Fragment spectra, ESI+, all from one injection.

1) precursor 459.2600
441.2477 [0.33] "C23H37O8+ loss of H2O"
423.2367 [0.31] "C23H35O7+ loss of 2 H2O"
391.1111 [0.35]
271.1538 [0.52] "C14H23O5+"
253.1433 [1.00] "C14H21O4+"
245.1377 [0.52] "C12H21O5+"
227.1278 [0.83] "C12H19O4+"
189.1125 [0.53] "C9H17O4+"
151.1119 [0.71] "C10H15O+"
133.1012 [0.98] "C10H13+"
125.0962 [0.77] "C8H13O+"
109.1013 [0.65] "C8H13+"
107.0856 [0.63] "C8H11+"
97.1014 [0.46] "C7H13+"
95.0857 [0.31] "C7H11+"
93.0700 [0.33] "C7H9+"
81.0701 [0.38] "C6H9+"
67.0547 [0.24] "C5H7+"
Interpretation: Composition C23H39O9+; not identified further. tR 4.3 min.

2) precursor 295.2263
277.2159 [0.52] "C18H29O2+ loss of H2O"
209.1174 [0.24] "C12H17O3+ loss of C6H14"
177.1639 [1.00] "C13H21+"
149.1327 [0.32] "C11H17+"
135.1169 [0.60] "C10H15+"
133.1013 [0.26] "C10H13+"
125.0961 [0.25] "C8H13O+"
123.0805 [0.34] "C8H11O+"
121.1013 [0.88]
109.1013 [0.45] "C8H13+"
107.0856 [0.72] "C8H11+"
99.0806 [0.27] "C6H11O+"
95.0856 [0.72] "C7H11+"
93.0700 [0.52] "C7H9+"
83.0857 [0.29] "C6H11+"
81.0701 [0.60] "C6H9+"
69.0703 [0.44] "C5H9+"
67.0546 [0.34] "C5H7+"
Interpretation: Composition C18H31O3+; not identified further. tR 4.3 min.

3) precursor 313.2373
295.2259 [0.25] "C18H31O3+ loss of H2O"
277.2159 [0.50] "C18H29O2+ loss of 2 H2O"
189.1122 [0.62] "C9H17O4+"
137.0961 [0.24] "C9H13O+"
135.1170 [0.26] "C10H15+"
133.1012 [0.27] "C10H13+"
125.0961 [1.00] "C8H13O+"
121.1012 [0.36]
119.0855 [0.25] "C9H11+"
109.1012 [0.33] "C8H13+"
107.0856 [0.47] "C8H11+"
97.1012 [0.79] "C7H13+"
95.0856 [0.59] "C7H11+"
93.0700 [0.38] "C7H9+"
83.0857 [0.37] "C6H11+"
81.0700 [0.59] "C6H9+"
67.0546 [0.34] "C5H7+"
55.0548 [0.28] "C4H7+"
Interpretation: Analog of FA 18:2;O; mass difference +15.9949, +O. Ion C18H33O4+, neutral C18H32O4. Most simply an extra oxygen (hydroxylated or oxidized form), position undetermined. Treat the relationship as a lead only. tR 4.4 min.

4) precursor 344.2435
309.2053 [0.48] "C18H29O4+ loss of H2O + NH3"
291.1953 [1.00] "C18H27O3+ loss of 2 H2O + NH3"
273.1848 [0.30] "C18H25O2+ loss of H9NO3"
155.1066 [0.26] "C9H15O2+"
151.1118 [0.39] "C10H15O+"
137.0959 [0.23] "C9H13O+"
135.1168 [0.48] "C10H15+"
125.0962 [0.37] "C8H13O+"
123.0805 [0.27] "C8H11O+"
121.1012 [0.28]
109.1013 [0.34] "C8H13+"
107.0856 [0.44] "C8H11+"
99.0804 [0.21] "C6H11O+"
95.0856 [0.52] "C7H11+"
93.0700 [0.50] "C7H9+"
83.0858 [0.24] "C6H11+"
81.0701 [0.31] "C6H9+"
67.0547 [0.24] "C5H7+"
Interpretation: C18H34NO5+; most likely C18H30O5 as [M+NH4]+. No structure assigned. tR 4.4 min.

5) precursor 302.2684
284.2582 [0.02]
266.2478 [0.32] "C17H32NO+ loss of 2 H2O"
264.2319 [0.05]
248.2374 [0.03]
246.2220 [0.03]
236.2375 [0.07] "C16H30N+ loss of CH6O3"
109.1013 [0.03]
95.0856 [0.05] "C7H11+"
81.0701 [0.03]
71.0859 [0.02]
69.0702 [0.02]
67.0546 [0.12] "C5H7+"
60.0449 [1.00] "C2H6NO+"
57.0705 [0.03]
Interpretation: Composition C17H36NO3+; not identified further. tR 4.3 min.

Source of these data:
Organism: Homo sapiens
Instrument: Q Exactive
Preparation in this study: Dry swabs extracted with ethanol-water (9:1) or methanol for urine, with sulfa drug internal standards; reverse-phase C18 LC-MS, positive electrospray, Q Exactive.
Extract: ethanol-water (9:1)
Clinical group: healthy
Method: C18 positive ESI, Q Exactive
Material: vagina
Title: Amerindians UrbanizationGradient
Repository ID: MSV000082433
